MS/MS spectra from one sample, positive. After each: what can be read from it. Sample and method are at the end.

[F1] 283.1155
{"data": [[76.9792, 36], [145.0289, 77, "C9H5O2+"], [163.0392, 390, "C9H7O3+"], [177.0550, 384, "C10H9O3+"], [223.0946, 71, "C10H16NaO4+ (loss of C2H4O2)"], [251.0892, 446, "C11H16NaO5+ (loss of CH4O)"], [265.1063, 47], [283.1155, 999, "C12H20NaO6+ (precursor)"]]}
Identity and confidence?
Composition C12H20NaO6+; not identified further. It comes off at 2.2 min.

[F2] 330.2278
{"data": [[76.0759, 58, "C3H10NO+"], [81.0702, 107, "C6H9+"], [84.0810, 66, "C5H10N+"], [93.0704, 14], [98.0604, 47, "C5H8NO+"], [115.0391, 57, "C5H7O3+"], [116.1071, 999, "C6H14NO+"], [123.1170, 268, "C9H15+"], [134.0815, 231, "C5H12NO3+"], [140.1244, 13], [142.1237, 29], [150.0917, 24], [178.2096, 15], [191.1436, 20], [195.1545, 14], [210.8319, 14], [271.8305, 14], [293.3293, 15], [330.2274, 439, "C17H32NO5+ (precursor)"]]}
Identity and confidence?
Likely formula C17H31NO5 ([M+H]+, ion C17H32NO5+). Likely class: Fatty Acyls. It comes off at 2.2 min.
Possible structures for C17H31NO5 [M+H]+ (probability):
COCCN1C(C)(C)CC(OC(=O)CCCC(=O)O)CC1(C)C (in silico) (9%)
COCCN1C(C)(C)CC(OC(=O)CCC(=O)OC)CC1(C)C (in silico) (6%)
none of these (85%)

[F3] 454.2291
{"data": [[79.0544, 20], [83.0857, 18], [85.0286, 28], [97.1013, 30], [102.0549, 17], [104.0709, 17], [107.0854, 18], [120.0656, 170, "C4H10NO3+"], [124.1123, 20], [125.0963, 16], [184.1335, 77, "C10H18NO2+"], [256.1544, 61, "C13H22NO4+"], [264.1071, 10], [274.1650, 159, "C13H24NO5+"], [292.1754, 999, "C13H26NO6+"]]}
Best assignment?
Composition C19H36NO11+; not identified further. It comes off at 2.2 min.

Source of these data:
Organism or sample type: Cucumis melo (melon)
MS platform: Q Exactive
Study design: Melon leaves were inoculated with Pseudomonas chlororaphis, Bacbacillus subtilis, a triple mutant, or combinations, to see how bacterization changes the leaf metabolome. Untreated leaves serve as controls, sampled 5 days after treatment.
Sample metadata: treatment: co-inoculation Pseudomonas chlororaphis 1606 + Bacillus subtilis triple mutant; material: leaves; time: 5 days
Dataset: bacterized leaves
Keywords: Leaves changes after bacterization
Accession: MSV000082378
